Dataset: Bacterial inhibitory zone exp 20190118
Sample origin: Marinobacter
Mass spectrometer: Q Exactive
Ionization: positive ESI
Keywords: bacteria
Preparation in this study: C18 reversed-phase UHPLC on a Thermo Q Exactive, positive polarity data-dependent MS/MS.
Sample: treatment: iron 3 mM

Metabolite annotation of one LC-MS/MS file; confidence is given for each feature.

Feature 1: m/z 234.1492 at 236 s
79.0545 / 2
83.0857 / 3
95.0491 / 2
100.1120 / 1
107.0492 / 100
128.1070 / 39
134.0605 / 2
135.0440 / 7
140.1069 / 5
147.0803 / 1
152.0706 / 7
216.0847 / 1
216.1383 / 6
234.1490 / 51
Ion formula C14H20NO2+; adduct and structure open. (p = 0.99).
Fragment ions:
  234.1490 C14H20NO2+ (precursor)
  216.1383 C14H18NO+ (loss of H2O)
  152.0706 C8H10NO2+ (loss of C6H10)
  140.1069 C8H14NO+ (loss of C6H6O)
  135.0440 C8H7O2+ (loss of C6H13N)
  128.1070 C7H14NO+
  107.0492 C7H7O+

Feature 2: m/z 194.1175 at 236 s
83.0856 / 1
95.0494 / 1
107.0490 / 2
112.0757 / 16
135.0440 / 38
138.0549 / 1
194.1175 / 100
Ion formula C11H16NO2+; adduct and structure open. (p = 0.99).
Chance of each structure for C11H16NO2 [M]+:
  (4-carboxyphenyl)methyl-trimethylazanium, C[N+](C)(C)Cc1ccc(C(=O)O)cc1, p=0.29
  C[N+](C)(C)CC(=O)c1ccc(O)cc1 (in silico), p=0.07
  something else, p=0.64
Fragment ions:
  194.1175 C11H16NO2+ (precursor)
  135.0440 C8H7O2+ (loss of C3H9N)
  112.0757 C6H10NO+ (loss of C5H6O)
  107.0490 C7H7O+ (loss of C4H9NO)

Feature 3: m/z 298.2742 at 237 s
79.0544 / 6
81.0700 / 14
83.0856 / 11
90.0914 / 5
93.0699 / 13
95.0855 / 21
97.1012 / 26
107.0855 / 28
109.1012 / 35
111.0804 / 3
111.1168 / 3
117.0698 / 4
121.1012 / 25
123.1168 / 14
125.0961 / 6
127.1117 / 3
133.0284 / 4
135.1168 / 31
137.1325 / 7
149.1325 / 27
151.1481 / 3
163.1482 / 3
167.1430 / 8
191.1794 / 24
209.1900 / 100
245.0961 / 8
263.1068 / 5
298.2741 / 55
Ion formula C18H36NO2+; adduct and structure open. (p = 0.91).
Fragment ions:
  298.2741 C18H36NO2+ (precursor)
  209.1900 C14H25O+ (loss of C4H11NO)
  167.1430 C11H19O+
  149.1325 C11H17+
  137.1325 C10H17+
  135.1168 C10H15+
  125.0961 C8H13O+
  123.1168 C9H15+
  121.1012 C9H13+
  117.0698 C9H9+
  109.1012 C8H13+
  107.0855 C8H11+
  97.1012 C7H13+
  95.0855 C7H11+
  93.0699 C7H9+
  90.0914 C4H12NO+
  83.0856 C6H11+
  81.0700 C6H9+
  79.0544 C6H7+

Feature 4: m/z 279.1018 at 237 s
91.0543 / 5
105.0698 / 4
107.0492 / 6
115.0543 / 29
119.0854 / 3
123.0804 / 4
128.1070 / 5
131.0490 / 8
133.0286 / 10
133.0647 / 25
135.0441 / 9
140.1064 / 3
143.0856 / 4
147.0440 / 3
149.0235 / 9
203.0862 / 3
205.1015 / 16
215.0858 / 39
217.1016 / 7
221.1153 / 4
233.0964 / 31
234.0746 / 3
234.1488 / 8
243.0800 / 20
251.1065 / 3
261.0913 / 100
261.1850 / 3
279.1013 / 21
Ion formula C18H15O3+; adduct and structure open. (p = 1.00).
Fragment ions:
  279.1013 C18H15O3+ (precursor)
  261.0913 C18H13O2+ (loss of H2O)
  243.0800 C18H11O+ (loss of 2 H2O)
  233.0964 C17H13O+ (loss of CH2O2)
  217.1016 C17H13+ (loss of CH2O3)
  215.0858 C17H11+ (loss of CH2O2 + H2O)
  205.1015 C16H13+ (loss of C2H2O3)
  149.0235 C8H5O3+
  135.0441 C8H7O2+
  133.0647 C9H9O+
  133.0286 C8H5O2+
  131.0490 C9H7O+
  115.0543 C9H7+
  107.0492 C7H7O+
  105.0698 C8H9+
  91.0543 C7H7+

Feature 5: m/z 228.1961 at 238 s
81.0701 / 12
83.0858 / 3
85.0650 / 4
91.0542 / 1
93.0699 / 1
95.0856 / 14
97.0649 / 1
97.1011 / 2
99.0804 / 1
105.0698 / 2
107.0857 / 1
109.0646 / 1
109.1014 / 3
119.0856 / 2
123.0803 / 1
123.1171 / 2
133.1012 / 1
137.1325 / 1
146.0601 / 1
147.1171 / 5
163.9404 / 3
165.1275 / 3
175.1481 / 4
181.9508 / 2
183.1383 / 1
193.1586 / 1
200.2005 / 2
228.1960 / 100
Ion formula C13H26NO2+; adduct and structure open. (p = 0.99).
Fragment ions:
  228.1960 C13H26NO2+ (precursor)
  200.2005 C12H26NO+ (loss of CO)
  193.1586 C13H21O+ (loss of H2O + NH3)
  183.1383 C11H19O2+ (loss of C2H7N)
  175.1481 C13H19+ (loss of 2 H2O + NH3)
  165.1275 C11H17O+ (loss of C2H9NO)
  147.1171 C11H15+ (loss of C2H11NO2)
  137.1325 C10H17+ (loss of C3H9NO2)
  133.1012 C10H13+ (loss of C3H13NO2)
  123.1171 C9H15+
  119.0856 C9H11+
  109.1014 C8H13+
  109.0646 C7H9O+
  107.0857 C8H11+
  105.0698 C8H9+
  99.0804 C6H11O+
  97.1011 C7H13+
  97.0649 C6H9O+
  95.0856 C7H11+
  93.0699 C7H9+
  91.0542 C7H7+
  85.0650 C5H9O+
  83.0858 C6H11+
  81.0701 C6H9+

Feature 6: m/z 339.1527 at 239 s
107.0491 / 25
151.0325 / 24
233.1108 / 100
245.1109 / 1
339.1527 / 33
Likely formula C20H22N2OS ([M+H]+, ion C20H23N2OS+). (p = 0.99).
Fragment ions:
  339.1527 C20H23N2OS+ (precursor)
  233.1108 C13H17N2S+
  151.0325 C7H7N2S+
  107.0491 C7H7O+

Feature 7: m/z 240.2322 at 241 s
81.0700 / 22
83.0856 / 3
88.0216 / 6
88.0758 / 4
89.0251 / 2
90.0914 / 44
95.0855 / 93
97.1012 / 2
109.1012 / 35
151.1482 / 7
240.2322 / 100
Ion formula C15H30NO+; adduct and structure open. (p = 1.00).
Fragment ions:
  240.2322 C15H30NO+ (precursor)
  151.1482 C11H19+ (loss of C4H11NO)
  109.1012 C8H13+
  95.0855 C7H11+
  90.0914 C4H12NO+
  81.0700 C6H9+

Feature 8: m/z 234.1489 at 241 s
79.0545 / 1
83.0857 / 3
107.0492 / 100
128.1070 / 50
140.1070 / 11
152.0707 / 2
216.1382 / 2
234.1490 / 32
Ion formula C14H20NO2+; adduct and structure open. (p = 0.99).
Fragment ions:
  234.1490 C14H20NO2+ (precursor)
  140.1070 C8H14NO+ (loss of C6H6O)
  128.1070 C7H14NO+
  107.0492 C7H7O+

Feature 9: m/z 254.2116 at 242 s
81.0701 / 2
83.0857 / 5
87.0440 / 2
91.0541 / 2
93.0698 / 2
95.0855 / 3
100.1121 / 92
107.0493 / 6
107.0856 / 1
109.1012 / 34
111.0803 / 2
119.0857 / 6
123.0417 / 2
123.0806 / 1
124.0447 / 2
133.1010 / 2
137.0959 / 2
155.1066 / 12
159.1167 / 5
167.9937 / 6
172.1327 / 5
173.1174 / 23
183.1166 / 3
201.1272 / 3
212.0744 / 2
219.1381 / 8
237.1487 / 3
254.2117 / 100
Ion formula C15H28NO2+; adduct and structure open. (p = 0.99).
Fragment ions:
  254.2117 C15H28NO2+ (precursor)
  172.1327 C9H18NO2+ (loss of C6H10)
  159.1167 C12H15+ (loss of C3H13NO2)
  155.1066 C9H15O2+ (loss of C6H13N)
  119.0857 C9H11+
  109.1012 C8H13+
  107.0493 C7H7O+
  100.1121 C6H14N+
  83.0857 C6H11+

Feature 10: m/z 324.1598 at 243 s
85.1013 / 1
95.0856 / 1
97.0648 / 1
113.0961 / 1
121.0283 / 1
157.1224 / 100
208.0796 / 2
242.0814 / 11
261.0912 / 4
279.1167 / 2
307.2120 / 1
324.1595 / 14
C20H22NO3+ fits the precursor and fragments; [M+H]+ of C20H21NO3. Structure not assigned.
Fragment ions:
  324.1595 C20H22NO3+ (precursor)
  261.0912 C18H13O2+ (loss of C2H9NO)
  242.0814 C14H12NO3+ (loss of C6H10)

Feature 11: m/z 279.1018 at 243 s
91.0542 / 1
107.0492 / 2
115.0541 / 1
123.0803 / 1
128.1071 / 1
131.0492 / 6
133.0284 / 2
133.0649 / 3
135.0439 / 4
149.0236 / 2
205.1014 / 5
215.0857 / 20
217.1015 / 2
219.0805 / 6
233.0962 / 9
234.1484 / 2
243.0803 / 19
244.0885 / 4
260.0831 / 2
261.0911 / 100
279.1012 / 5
Ion formula C18H15O3+; adduct and structure open. (p = 1.00).
Fragment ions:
  279.1012 C18H15O3+ (precursor)
  261.0911 C18H13O2+ (loss of H2O)
  243.0803 C18H11O+ (loss of 2 H2O)
  233.0962 C17H13O+ (loss of CH2O2)
  219.0805 C16H11O+ (loss of C2H4O2)
  215.0857 C17H11+ (loss of CH2O2 + H2O)
  205.1014 C16H13+ (loss of C2H2O3)
  131.0492 C9H7O+

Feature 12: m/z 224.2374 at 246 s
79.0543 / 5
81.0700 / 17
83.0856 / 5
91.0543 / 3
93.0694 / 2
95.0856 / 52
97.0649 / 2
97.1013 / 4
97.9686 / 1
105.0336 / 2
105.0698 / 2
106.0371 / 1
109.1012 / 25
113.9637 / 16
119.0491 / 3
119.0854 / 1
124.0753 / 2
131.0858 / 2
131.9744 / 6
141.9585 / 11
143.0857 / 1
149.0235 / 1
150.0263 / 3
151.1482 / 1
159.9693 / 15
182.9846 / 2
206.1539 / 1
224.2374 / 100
Ion formula C15H30N+; adduct and structure open. (p = 1.00).
Fragment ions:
  224.2374 C15H30N+ (precursor)
  109.1012 C8H13+
  97.1013 C7H13+
  95.0856 C7H11+
  93.0694 C7H9+
  83.0856 C6H11+
  81.0700 C6H9+
  79.0543 C6H7+

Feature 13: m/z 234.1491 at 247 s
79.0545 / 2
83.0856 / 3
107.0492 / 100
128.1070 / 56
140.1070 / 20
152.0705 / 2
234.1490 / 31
Ion formula C14H20NO2+; adduct and structure open. (p = 0.99).
Fragment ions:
  234.1490 C14H20NO2+ (precursor)
  140.1070 C8H14NO+ (loss of C6H6O)
  128.1070 C7H14NO+
  107.0492 C7H7O+

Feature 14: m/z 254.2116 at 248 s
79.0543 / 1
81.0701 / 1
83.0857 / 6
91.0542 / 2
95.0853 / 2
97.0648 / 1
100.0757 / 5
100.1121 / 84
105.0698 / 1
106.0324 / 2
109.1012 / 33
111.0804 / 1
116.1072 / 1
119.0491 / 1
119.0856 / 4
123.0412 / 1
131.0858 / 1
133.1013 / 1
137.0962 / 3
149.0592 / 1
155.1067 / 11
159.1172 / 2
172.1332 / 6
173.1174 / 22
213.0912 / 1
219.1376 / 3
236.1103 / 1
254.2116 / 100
Ion formula C15H28NO2+; adduct and structure open. (p = 0.99).
Fragment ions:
  254.2116 C15H28NO2+ (precursor)
  172.1332 C9H18NO2+ (loss of C6H10)
  155.1067 C9H15O2+ (loss of C6H13N)
  119.0856 C9H11+
  109.1012 C8H13+
  100.1121 C6H14N+
  100.0757 C5H10NO+
  83.0857 C6H11+

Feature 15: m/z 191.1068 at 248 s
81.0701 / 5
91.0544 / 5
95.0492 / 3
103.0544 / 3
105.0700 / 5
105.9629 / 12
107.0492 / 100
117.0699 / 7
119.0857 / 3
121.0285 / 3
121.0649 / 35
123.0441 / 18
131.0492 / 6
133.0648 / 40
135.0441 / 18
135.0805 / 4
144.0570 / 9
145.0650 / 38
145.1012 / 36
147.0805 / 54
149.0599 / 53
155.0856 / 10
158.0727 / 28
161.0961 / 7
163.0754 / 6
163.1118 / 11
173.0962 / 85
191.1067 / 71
Ion formula C12H15O2+; adduct and structure open. (p = 1.00).
Fragment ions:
  191.1067 C12H15O2+ (precursor)
  173.0962 C12H13O+ (loss of H2O)
  163.1118 C11H15O+ (loss of CO)
  163.0754 C10H11O2+ (loss of C2H4)
  161.0961 C11H13O+ (loss of CH2O)
  158.0727 C11H10O+•
  155.0856 C12H11+ (loss of 2 H2O)
  149.0599 C9H9O2+ (loss of C3H6)
  147.0805 C10H11O+ (loss of C2H4O)
  145.1012 C11H13+ (loss of CH2O2)
  145.0650 C10H9O+ (loss of C2H6O)
  135.0805 C9H11O+ (loss of C3H4O)
  135.0441 C8H7O2+ (loss of C4H8)
  133.0648 C9H9O+ (loss of C3H6O)
  131.0492 C9H7O+ (loss of C3H8O)
  123.0441 C7H7O2+ (loss of C5H8)
  121.0649 C8H9O+ (loss of C4H6O)
  117.0699 C9H9+ (loss of C3H6O2)
  107.0492 C7H7O+ (loss of C5H8O)
  105.0700 C8H9+ (loss of C4H6O2)
  91.0544 C7H7+
  81.0701 C6H9+

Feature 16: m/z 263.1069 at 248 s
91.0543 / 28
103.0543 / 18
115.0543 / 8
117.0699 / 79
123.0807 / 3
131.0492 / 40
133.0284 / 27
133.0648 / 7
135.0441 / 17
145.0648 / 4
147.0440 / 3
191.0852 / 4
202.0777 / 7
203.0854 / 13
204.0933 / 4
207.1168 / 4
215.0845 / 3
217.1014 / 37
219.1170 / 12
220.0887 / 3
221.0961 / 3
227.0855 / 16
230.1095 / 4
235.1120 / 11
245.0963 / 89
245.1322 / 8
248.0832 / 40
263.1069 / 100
Ion formula C18H15O2+; adduct and structure open. (p = 1.00).
Fragment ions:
  263.1069 C18H15O2+ (precursor)
  248.0832 C17H12O2+•
  245.0963 C18H13O+ (loss of H2O)
  235.1120 C17H15O+ (loss of CO)
  227.0855 C18H11+ (loss of 2 H2O)
  219.1170 C17H15+ (loss of CO2)
  217.1014 C17H13+ (loss of CH2O2)
  207.1168 C16H15+ (loss of C2O2)
  203.0854 C16H11+ (loss of C2H4O2)
  191.0852 C15H11+ (loss of C3H4O2)
  145.0648 C10H9O+
  135.0441 C8H7O2+
  133.0648 C9H9O+
  133.0284 C8H5O2+
  131.0492 C9H7O+
  117.0699 C9H9+
  115.0543 C9H7+
  103.0543 C8H7+
  91.0543 C7H7+

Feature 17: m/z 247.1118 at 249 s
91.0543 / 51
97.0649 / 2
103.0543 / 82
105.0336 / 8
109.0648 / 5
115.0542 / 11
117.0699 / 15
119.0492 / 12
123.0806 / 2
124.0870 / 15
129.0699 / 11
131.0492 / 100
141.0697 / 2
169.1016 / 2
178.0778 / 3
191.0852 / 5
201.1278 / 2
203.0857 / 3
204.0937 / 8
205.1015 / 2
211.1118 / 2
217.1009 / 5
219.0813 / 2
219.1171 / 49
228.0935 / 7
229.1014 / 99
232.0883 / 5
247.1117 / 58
Ion formula C18H15O+; adduct and structure open. (p = 1.00).
Fragment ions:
  247.1117 C18H15O+ (precursor)
  229.1014 C18H13+ (loss of H2O)
  219.1171 C17H15+ (loss of CO)
  217.1009 C17H13+ (loss of CH2O)
  191.0852 C15H11+ (loss of C3H4O)
  131.0492 C9H7O+
  129.0699 C10H9+
  119.0492 C8H7O+
  117.0699 C9H9+
  115.0542 C9H7+
  109.0648 C7H9O+
  105.0336 C7H5O+
  103.0543 C8H7+
  91.0543 C7H7+

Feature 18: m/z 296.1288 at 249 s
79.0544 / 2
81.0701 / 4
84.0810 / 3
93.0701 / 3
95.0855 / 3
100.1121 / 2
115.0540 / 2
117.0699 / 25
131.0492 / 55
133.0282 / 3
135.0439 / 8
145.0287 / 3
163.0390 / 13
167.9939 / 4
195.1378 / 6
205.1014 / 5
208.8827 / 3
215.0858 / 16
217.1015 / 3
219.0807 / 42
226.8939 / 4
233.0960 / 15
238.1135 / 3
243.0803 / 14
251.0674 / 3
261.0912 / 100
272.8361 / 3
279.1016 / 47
Likely formula C18H14O3 ([M+NH4]+, ion C18H18NO3+). (p = 0.93).
Fragment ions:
  279.1016 C18H15O3+ (loss of NH3)
  261.0912 C18H13O2+ (loss of H2O + NH3)
  243.0803 C18H11O+ (loss of 2 H2O + NH3)
  233.0960 C17H13O+ (loss of CH5NO2)
  219.0807 C16H11O+ (loss of C2H7NO2)
  215.0858 C17H11+ (loss of CH7NO3)
  205.1014 C16H13+ (loss of C2H5NO3)
  163.0390 C9H7O3+
  135.0439 C8H7O2+
  131.0492 C9H7O+
  117.0699 C9H9+

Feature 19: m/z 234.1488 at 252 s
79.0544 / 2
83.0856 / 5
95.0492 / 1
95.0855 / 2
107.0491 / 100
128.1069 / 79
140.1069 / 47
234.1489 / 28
Ion formula C14H20NO2+; adduct and structure open. (p = 0.99).
Fragment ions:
  234.1489 C14H20NO2+ (precursor)
  140.1069 C8H14NO+ (loss of C6H6O)
  128.1069 C7H14NO+
  107.0491 C7H7O+
  83.0856 C6H11+

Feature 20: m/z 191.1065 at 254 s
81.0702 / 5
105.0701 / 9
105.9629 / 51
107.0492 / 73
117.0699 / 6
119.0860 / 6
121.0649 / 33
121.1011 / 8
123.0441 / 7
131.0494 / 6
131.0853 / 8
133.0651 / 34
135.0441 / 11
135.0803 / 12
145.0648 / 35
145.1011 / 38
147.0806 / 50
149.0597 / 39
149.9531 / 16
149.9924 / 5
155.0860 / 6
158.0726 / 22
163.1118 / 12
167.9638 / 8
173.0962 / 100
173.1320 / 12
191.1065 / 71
Ion formula C12H15O2+; adduct and structure open. (p = 1.00).
Fragment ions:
  191.1065 C12H15O2+ (precursor)
  173.0962 C12H13O+ (loss of H2O)
  163.1118 C11H15O+ (loss of CO)
  158.0726 C11H10O+•
  155.0860 C12H11+ (loss of 2 H2O)
  149.0597 C9H9O2+ (loss of C3H6)
  147.0806 C10H11O+ (loss of C2H4O)
  145.1011 C11H13+ (loss of CH2O2)
  145.0648 C10H9O+ (loss of C2H6O)
  135.0803 C9H11O+ (loss of C3H4O)
  135.0441 C8H7O2+ (loss of C4H8)
  133.0651 C9H9O+ (loss of C3H6O)
  131.0853 C10H11+ (loss of C2H4O2)
  131.0494 C9H7O+ (loss of C3H8O)
  123.0441 C7H7O2+ (loss of C5H8)
  121.1011 C9H13+ (loss of C3H2O2)
  121.0649 C8H9O+ (loss of C4H6O)
  119.0860 C9H11+ (loss of C3H4O2)
  117.0699 C9H9+ (loss of C3H6O2)
  107.0492 C7H7O+ (loss of C5H8O)
  105.0701 C8H9+ (loss of C4H6O2)
  81.0702 C6H9+

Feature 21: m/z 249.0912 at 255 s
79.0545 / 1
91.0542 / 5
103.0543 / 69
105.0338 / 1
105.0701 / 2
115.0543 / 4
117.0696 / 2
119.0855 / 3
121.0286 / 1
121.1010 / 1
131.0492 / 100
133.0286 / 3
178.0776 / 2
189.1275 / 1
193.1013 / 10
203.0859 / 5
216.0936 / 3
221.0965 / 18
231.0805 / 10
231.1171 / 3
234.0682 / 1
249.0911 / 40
Ion formula C17H13O2+; adduct and structure open. (p = 1.00).
Fragment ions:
  249.0911 C17H13O2+ (precursor)
  231.0805 C17H11O+ (loss of H2O)
  221.0965 C16H13O+ (loss of CO)
  203.0859 C16H11+ (loss of CH2O2)
  193.1013 C15H13+ (loss of C2O2)
  131.0492 C9H7O+
  103.0543 C8H7+
  91.0542 C7H7+

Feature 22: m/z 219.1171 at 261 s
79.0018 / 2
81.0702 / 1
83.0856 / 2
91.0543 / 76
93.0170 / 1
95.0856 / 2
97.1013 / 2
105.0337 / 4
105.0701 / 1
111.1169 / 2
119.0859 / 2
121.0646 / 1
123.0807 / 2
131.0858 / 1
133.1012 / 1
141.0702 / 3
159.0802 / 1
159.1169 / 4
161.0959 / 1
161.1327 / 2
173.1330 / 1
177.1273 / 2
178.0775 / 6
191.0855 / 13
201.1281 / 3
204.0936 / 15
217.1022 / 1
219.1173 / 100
Tentative composition C17H15+. (p = 0.51).
Fragment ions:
  219.1173 C17H15+ (precursor)
  204.0936 C16H12+•
  191.0855 C15H11+ (loss of C2H4)
  91.0543 C7H7+
